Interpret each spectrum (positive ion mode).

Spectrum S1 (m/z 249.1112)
55.054;125 <C4H7+ (C10H10O4 lost)>
85.028;334 <C4H5O2+ (C10H12O2 lost)>
101.023;36
107.085;31
147.080;82 <C10H11O+ (C4H6O3 lost)>
149.096;61 <C10H13O+ (C4H4O3 lost)>
153.054;331 <C8H9O3+ (C6H8O lost)>
161.095;100 <C11H13O+ (C3H4O3 lost)>
165.054;146 <C9H9O3+ (C5H8O lost)>
165.091;71 <C10H13O2+ (C4H4O2 lost)>
175.111;36
185.096;40
189.091;267 <C12H13O2+ (C2H4O2 lost)>
189.163;44
193.049;46 <C10H9O4+ (C4H8 lost)>
203.106;179 <C13H15O2+ (CH2O2 lost)>
207.101;999 <C12H15O3+ (C2H2O lost)>
221.117;90 <C13H17O3+ (CO lost)>
231.101;88 <C14H15O3+ (H2O lost)>
231.138;33
231.174;38
249.110;467 <C14H17O4+ precursor>
The ion is C14H17O4+. (p = 1.00). Eluted at 691 s.

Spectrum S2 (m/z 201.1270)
93.070;16 <C7H9+ (C7H8O lost)>
95.085;24 <C7H11+ (C7H6O lost)>
105.070;18 <C8H9+ (C6H8O lost)>
107.085;28 <C8H11+ (C6H6O lost)>
117.070;22 <C9H9+ (C5H8O lost)>
119.086;30 <C9H11+ (C5H6O lost)>
123.055;25
131.085;44 <C10H11+ (C4H6O lost)>
133.101;20 <C10H13+ (C4H4O lost)>
141.070;17 <C11H9+ (C3H8O lost)>
145.064;56 <C10H9O+ (C4H8 lost)>
145.101;84 <C11H13+ (C3H4O lost)>
155.086;14 <C12H11+ (C2H6O lost)>
157.101;14 <C12H13+ (C2H4O lost)>
159.080;60 <C11H11O+ (C3H6 lost)>
159.116;93 <C12H15+ (C2H2O lost)>
173.060;14
173.096;13 <C12H13O+ (C2H4 lost)>
173.132;20 <C13H17+ (CO lost)>
183.080;14
183.117;138 <C14H15+ (H2O lost)>
201.127;999 <C14H17O+ precursor>
The ion is C14H17O+. (p = 0.99). Eluted at 691 s.

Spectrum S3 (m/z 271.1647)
55.054;36
83.060;55 <C4H7N2+ (C9H16O4 lost)>
84.044;125 <C4H6NO+ (C9H17NO3 lost)>
97.101;86 <C7H13+ (C6H10N2O4 lost)>
101.071;58 <C4H9N2O+ (C9H14O3 lost)>
102.055;10
125.096;88 <C8H13O+ (C5H10N2O3 lost)>
129.066;245 <C5H9N2O2+ (C8H14O2 lost)>
130.050;999 <C5H8NO3+ (C8H15NO lost)>
142.122;121 <C8H16NO+ (C5H7NO3 lost)>
147.076;238 <C5H11N2O3+ (C8H12O lost)>
225.161;11
253.085;18
253.155;16
253.194;31
254.138;31
271.165;49 <C13H23N2O4+ precursor>
Likely formula C13H22N2O4 ([M+H]+, ion C13H23N2O4+). (p = 0.92). Eluted at 692 s.

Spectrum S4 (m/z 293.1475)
76.039;33 <C2H6NO2+>
86.096;26 <C5H12N+>
87.099;7
123.053;36 <C4H8N2NaO+ (C9H14O3 lost)>
131.085;5 <C10H11+ (C3H11N2NaO4 lost)>
151.048;44 <C5H8N2NaO2+ (C8H14O2 lost)>
152.032;52 <C5H7NNaO3+ (C8H15NO lost)>
168.102;7 <C9H14NO2+ (C4H8NNaO2 lost)>
169.058;70 <C5H10N2NaO3+ (C8H12O lost)>
191.142;17
197.080;11 <C10H13O4+ (C3H9N2Na lost)>
237.123;8 <C12H17N2O3+ (CH5NaO lost)>
248.125;9 <C12H19NNaO3+ (CH3NO lost)>
275.131;12
275.201;19
276.120;121 <C13H19NNaO4+ (NH3 lost)>
293.146;999 <C13H22N2NaO4+ precursor>
The ion is C13H22N2NaO4+. (p = 1.00). Eluted at 692 s.

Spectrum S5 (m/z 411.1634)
79.892;14
83.049;22
97.853;16
121.983;13
151.075;15
151.804;14
177.126;23
184.073;20
199.021;111 <C6H8NaO6+>
217.031;55 <C6H10NaO7+ (C12H18O2 lost)>
217.121;38
217.158;58 <C15H21O+ (C3H7NaO8 lost)>
235.094;40 <C11H16NaO4+ (C7H12O5 lost)>
235.130;999 <C12H20NaO3+ (C6H8O6 lost)>
235.166;426 <C13H24NaO2+ (C5H4O7 lost)>
252.767;15
292.193;16
355.102;21
Likely formula C18H28O9 ([M+Na]+, ion C18H28NaO9+). (p = 0.97). Eluted at 692 s.

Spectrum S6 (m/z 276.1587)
67.054;57 <C5H7+>
81.070;92 <C6H9+ (C10H13NO3 lost)>
83.022;89
84.986;38
88.039;220 <C3H6NO2+ (C13H16O lost)>
92.081;59
109.101;105 <C8H13+ (C8H9NO3 lost)>
121.064;53 <C8H9O+ (C8H13NO2 lost)>
123.117;81 <C9H15+ (C7H7NO3 lost)>
126.022;348
151.111;62 <C10H15O+ (C6H7NO2 lost)>
152.012;46
189.127;183 <C13H17O+ (C3H5NO2 lost)>
201.127;999 <C14H17O+ (C2H5NO2 lost)>
276.162;249 <C16H22NO3+ precursor>
The ion is C16H22NO3+. (p = 0.98). Eluted at 696 s.

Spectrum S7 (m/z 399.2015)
57.070;159 <C4H9+>
71.085;277 <C5H11+>
85.101;547 <C6H13+>
95.085;188 <C7H11+>
99.080;418 <C6H11O+>
107.085;139 <C8H11+>
109.101;133 <C8H13+>
113.096;999 <C7H13O+>
121.101;132 <C9H13+>
135.080;146 <C9H11O+>
139.111;181 <C9H15O+>
141.018;174 <C6H5O4+>
163.148;163 <C12H19+>
187.148;216 <C14H19+>
195.174;186 <C13H23O+>
205.158;458 <C14H21O+ (C6H10O7 lost)>
223.042;134
223.130;329
223.168;907 <C14H23O2+ (C6H8O6 lost)>
363.179;182 <C20H27O6+ (2 H2O lost)>
381.190;212 <C20H29O7+ (H2O lost)>
399.198;157 <C20H31O8+ precursor>
The ion is C20H31O8+. (p = 0.93). Eluted at 697 s.

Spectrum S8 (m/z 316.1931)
81.070;135 <C6H9+>
95.085;114 <C7H11+>
107.049;138 <C7H7O+>
107.085;152 <C8H11+>
111.080;92 <C7H11O+>
125.096;115 <C8H13O+ (C8H17NO2S lost)>
130.050;148 <C5H8NO3+ (C11H22S lost)>
135.116;223 <C10H15+ (C6H15NO3S lost)>
139.075;139 <C8H11O2+ (C8H19NOS lost)>
145.101;205 <C11H13+ (C5H17NO3S lost)>
159.117;88 <C12H15+ (C4H15NO3S lost)>
161.132;197 <C12H17+ (C4H13NO3S lost)>
175.148;485 <C13H19+ (C3H11NO3S lost)>
185.132;470 <C14H17+ (C2H13NO3S lost)>
203.143;613 <C14H19O+ (C2H11NO2S lost)>
211.115;269 <C12H19OS+ (C4H11NO2 lost)>
221.153;999 <C14H21O2+ (C2H9NOS lost)>
239.163;364 <C14H23O3+ (C2H7NS lost)>
253.125;226 <C14H21O2S+ (C2H9NO lost)>
271.136;213 <C14H23O3S+ (C2H7N lost)>
299.166;602 <C16H27O3S+ (NH3 lost)>
316.195;261 <C16H30NO3S+ precursor>
Tentative composition C16H30NO3S+. (p = 0.81). Eluted at 698 s.

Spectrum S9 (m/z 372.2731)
60.081;115 <C3H10N+>
67.054;13
81.070;36 <C6H9+>
83.085;19 <C6H11+>
85.028;428 <C4H5O2+>
89.060;16
95.085;60 <C7H11+>
107.084;13
109.101;23 <C8H13+>
119.085;17 <C9H11+>
144.102;17 <C7H14NO2+>
151.148;63 <C11H19+>
175.148;49 <C13H19+ (C7H19NO5 lost)>
193.159;30 <C13H21O+ (C7H17NO4 lost)>
196.099;19
238.176;12
261.085;12
295.190;21 <C17H27O4+ (C3H11NO lost)>
300.005;12
333.770;13
336.304;12
372.274;999 <C20H38NO5+ precursor>
Lipid: CAR 13:1;O (C20H37NO5, [M+H]+). Only the carbons, unsaturation and extra oxygens of the chain are known. Eluted at 702 s.

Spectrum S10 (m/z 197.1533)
67.054;103 <C5H7+ (C7H14O2 lost)>
69.070;43 <C5H9+ (C7H12O2 lost)>
81.070;281 <C6H9+ (C6H12O2 lost)>
95.085;233 <C7H11+ (C5H10O2 lost)>
109.101;87 <C8H13+ (C4H8O2 lost)>
119.085;59 <C9H11+ (C3H10O2 lost)>
121.101;58 <C9H13+ (C3H8O2 lost)>
122.032;78
133.101;56 <C10H13+ (C2H8O2 lost)>
135.117;123 <C10H15+ (C2H6O2 lost)>
137.096;55 <C9H13O+ (C3H8O lost)>
137.132;999 <C10H17+ (C2H4O2 lost)>
141.070;83
151.075;45
151.148;44 <C11H19+ (CH2O2 lost)>
155.085;75
161.132;250 <C12H17+ (2 H2O lost)>
169.100;155
179.085;211
179.106;52
179.143;377 <C12H19O+ (H2O lost)>
197.154;84 <C12H21O2+ precursor>
The ion is C12H21O2+. (p = 1.00). Eluted at 703 s.

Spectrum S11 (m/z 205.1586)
79.054;42 <C6H7+ (C8H14O lost)>
93.070;35 <C7H9+ (C7H12O lost)>
95.085;44 <C7H11+ (C7H10O lost)>
105.070;32 <C8H9+ (C6H12O lost)>
107.085;51 <C8H11+ (C6H10O lost)>
109.101;36 <C8H13+ (C6H8O lost)>
117.070;38 <C9H9+ (C5H12O lost)>
119.085;38 <C9H11+ (C5H10O lost)>
121.101;90 <C9H13+ (C5H8O lost)>
131.085;86 <C10H11+ (C4H10O lost)>
135.080;53 <C9H11O+ (C5H10 lost)>
145.101;112 <C11H13+ (C3H8O lost)>
147.117;34 <C11H15+ (C3H6O lost)>
149.023;66
149.096;85 <C10H13O+ (C4H8 lost)>
159.116;137 <C12H15+ (C2H6O lost)>
161.132;50 <C12H17+ (C2H4O lost)>
163.075;92
177.127;33 <C12H17O+ (C2H4 lost)>
187.112;65
187.148;189 <C14H19+ (H2O lost)>
205.158;999 <C14H21O+ precursor>
The ion is C14H21O+. (p = 1.00). Eluted at 705 s.

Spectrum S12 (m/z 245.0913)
88.960;13
117.054;16
137.096;15
144.081;73 <C10H10N+ (C3H3NO3 lost)>
165.091;500
170.060;999 <C11H8NO+ (C2H5NO2 lost)>
172.072;24
185.132;30
199.110;23
203.142;16
227.107;24
227.144;27
227.177;19
Likely formula C13H12N2O3 ([M+H]+, ion C13H13N2O3+). (p = 0.94). Eluted at 705 s.
Structure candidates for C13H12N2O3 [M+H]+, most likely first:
  Indolyl-3-acryloylglycine, O=C(O)CNC(=O)C=Cc1c[nH]c2ccccc12, p=0.36
  2-[3-(1H-indol-2-yl)prop-2-enoylamino]acetic acid, O=C(O)CNC(=O)C=Cc1cc2ccccc2[nH]1, p=0.24
  other, p=0.40

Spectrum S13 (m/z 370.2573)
60.081;80 <C3H10N+>
81.070;54 <C6H9+>
83.085;15 <C6H11+>
85.028;122 <C4H5O2+>
85.065;49 <C5H9O+>
95.085;27 <C7H11+>
99.080;27 <C6H11O+>
107.085;29 <C8H11+>
121.101;17 <C9H13+>
133.101;69 <C10H13+>
144.102;24 <C7H14NO2+>
149.132;34 <C11H17+>
163.148;154 <C12H19+>
173.132;34 <C13H17+ (C7H19NO5 lost)>
181.158;33 <C12H21O+ (C8H15NO4 lost)>
191.143;53 <C13H19O+ (C7H17NO4 lost)>
194.117;86 <C11H16NO2+ (C9H20O3 lost)>
207.138;16 <C13H19O2+ (C7H17NO3 lost)>
209.153;66 <C13H21O2+ (C7H15NO3 lost)>
227.163;17 <C13H23O3+ (C7H13NO2 lost)>
311.186;16
370.258;999 <C20H36NO5+ precursor>
[M+H]+ of CAR 13:2;O, C20H35NO5 (rule-based lipid annotation). Eluted at 707 s.

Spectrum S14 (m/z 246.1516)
69.070;48 <C5H9+ (C7H15NO2S lost)>
81.070;93 <C6H9+ (C6H15NO2S lost)>
91.054;63 <C7H7+ (C5H17NO2S lost)>
107.086;250 <C8H11+ (C4H13NO2S lost)>
109.101;999 <C8H13+ (C4H11NO2S lost)>
123.117;131 <C9H15+ (C3H9NO2S lost)>
133.101;542 <C10H13+ (C2H11NO2S lost)>
141.921;50
151.112;458 <C10H15O+ (C2H9NOS lost)>
166.095;57
169.122;208 <C10H17O2+ (C2H7NS lost)>
171.064;53
186.132;62 <C10H20NS+ (C2H4O2 lost)>
219.022;52
229.125;208 <C12H21O2S+ (NH3 lost)>
246.153;167 <C12H24NO2S+ precursor>
The ion is C12H24NO2S+. (p = 0.97). Eluted at 708 s.

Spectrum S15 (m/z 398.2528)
60.081;106 <C3H10N+>
60.083;16
69.068;14
85.028;176 <C4H5O2+>
97.064;17 <C6H9O+>
108.051;17
111.080;19 <C7H11O+>
121.065;133 <C8H9O+>
135.080;116 <C9H11O+>
144.102;34 <C7H14NO2+>
159.117;28 <C12H15+>
173.132;67 <C13H17+>
184.073;148 <C9H12O4+•>
201.127;85 <C14H17O+ (C7H19NO5 lost)>
219.137;105 <C14H19O2+ (C7H17NO4 lost)>
264.268;69 <C18H34N+ (C3H2O6 lost)>
293.175;23 <C17H25O4+ (C4H11NO2 lost)>
321.170;45 <C18H25O5+ (C3H11NO lost)>
398.253;999 <C21H36NO6+ precursor>
Level 3: CAR 14:3;O2 | C21H35NO6 | [M+H]+. Eluted at 711 s.

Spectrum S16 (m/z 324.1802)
58.058;27
60.081;50 <C3H10N+>
78.957;29
85.028;863 <C4H5O2+>
92.078;38
163.075;115 <C10H11O2+ (C7H15NO3 lost)>
181.086;999 <C10H13O3+ (C7H13NO2 lost)>
247.166;42
265.107;739 <C14H17O5+ (C3H9N lost)>
265.133;65
324.181;864 <C17H26NO5+ precursor>
The ion is C17H26NO5+. Likely class: Fatty Acyls. (p = 0.94). Eluted at 712 s.

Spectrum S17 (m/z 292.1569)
57.070;31
69.070;174 <C5H9+>
81.070;84 <C6H9+>
83.085;38
93.070;48 <C7H9+ (C6H17NO4S lost)>
95.085;63 <C7H11+ (C6H15NO4S lost)>
97.065;89 <C6H9O+ (C7H17NO3S lost)>
107.085;51 <C8H11+ (C5H15NO4S lost)>
109.101;30
111.117;37
122.027;35
123.117;99 <C9H15+ (C4H11NO4S lost)>
125.132;34
135.117;391 <C10H15+ (C3H11NO4S lost)>
143.089;210 <C8H15S+ (C5H11NO4 lost)>
153.127;999 <C10H17O+ (C3H9NO3S lost)>
171.138;294 <C10H19O2+ (C3H7NO2S lost)>
232.096;66
246.151;69 <C12H24NO2S+ (CH2O2 lost)>
274.149;42
275.131;495 <C13H23O4S+ (NH3 lost)>
292.156;212 <C13H26NO4S+ precursor>
The ion is C13H26NO4S+. (p = 0.99). Eluted at 717 s.

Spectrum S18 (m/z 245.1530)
69.070;7
81.070;18 <C6H9+ (C10H12O2 lost)>
93.070;7
144.080;20
149.096;317 <C10H13O+ (C6H8O lost)>
159.118;6
161.096;12
165.091;28 <C10H13O2+ (C6H8 lost)>
175.112;15
185.132;20 <C14H17+ (C2H4O2 lost)>
187.111;17 <C13H15O+ (C3H6O lost)>
189.127;46 <C13H17O+ (C3H4O lost)>
199.148;10
201.127;408 <C14H17O+ (C2H4O lost)>
203.105;10
203.143;157 <C14H19O+ (C2H2O lost)>
209.132;8
217.158;20 <C15H21O+ (CO lost)>
227.108;11
227.142;225 <C16H19O+ (H2O lost)>
245.153;999 <C16H21O2+ precursor>
The ion is C16H21O2+. Likely class: Benzopyrans. (p = 1.00). Eluted at 720 s.

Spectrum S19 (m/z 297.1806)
67.054;65 <C5H7+>
81.070;102 <C6H9+>
83.060;55 <C4H7N2+>
84.044;128 <C4H6NO+>
93.069;44 <C7H9+>
101.071;197 <C4H9N2O+ (C11H16O3 lost)>
107.085;78 <C8H11+ (C7H14N2O4 lost)>
109.101;371 <C8H13+ (C7H12N2O4 lost)>
123.116;94 <C9H15+ (C6H10N2O4 lost)>
129.066;429 <C5H9N2O2+ (C10H16O2 lost)>
130.050;999 <C5H8NO3+ (C10H17NO lost)>
133.101;151 <C10H13+ (C5H12N2O4 lost)>
139.036;147
147.076;778 <C5H11N2O3+ (C10H14O lost)>
151.112;449 <C10H15O+ (C5H10N2O3 lost)>
168.139;155 <C10H18NO+ (C5H7NO3 lost)>
225.163;43
253.196;50
256.744;36
279.156;108
279.209;65
280.153;90
Likely formula C15H24N2O4 ([M+H]+, ion C15H25N2O4+). (p = 0.72). Eluted at 725 s.

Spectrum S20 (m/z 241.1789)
55.054;228 <C4H7+ (C10H18O3 lost)>
67.054;263 <C5H7+ (C9H18O3 lost)>
69.070;436 <C5H9+ (C9H16O3 lost)>
81.070;384 <C6H9+ (C8H16O3 lost)>
87.044;218 <C4H7O2+ (C10H18O lost)>
93.070;383 <C7H9+ (C7H16O3 lost)>
95.085;589 <C7H11+ (C7H14O3 lost)>
107.085;270 <C8H11+ (C6H14O3 lost)>
109.101;346 <C8H13+ (C6H12O3 lost)>
113.059;393 <C6H9O2+ (C8H16O lost)>
115.039;257 <C5H7O3+ (C9H18 lost)>
119.085;224 <C9H11+ (C5H14O3 lost)>
121.101;831 <C9H13+ (C5H12O3 lost)>
135.117;353 <C10H15+ (C4H10O3 lost)>
149.096;178
163.148;305 <C12H19+ (C2H6O3 lost)>
177.163;999 <C13H21+ (CH2O2 + H2O lost)>
181.159;172 <C12H21O+ (C2H4O2 lost)>
187.148;548 <C14H19+ (3 H2O lost)>
205.158;701 <C14H21O+ (2 H2O lost)>
223.169;679 <C14H23O2+ (H2O lost)>
241.179;290 <C14H25O3+ precursor>
Likely formula C14H24O3 ([M+H]+, ion C14H25O3+). (p = 0.84). Eluted at 727 s.

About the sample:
Sample origin: Homo sapiens
Preparation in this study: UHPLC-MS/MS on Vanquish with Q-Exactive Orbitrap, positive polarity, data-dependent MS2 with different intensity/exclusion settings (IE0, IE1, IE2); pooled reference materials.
Material: urine
Method: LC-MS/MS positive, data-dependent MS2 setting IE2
Treatment: nonsmokers
Dataset: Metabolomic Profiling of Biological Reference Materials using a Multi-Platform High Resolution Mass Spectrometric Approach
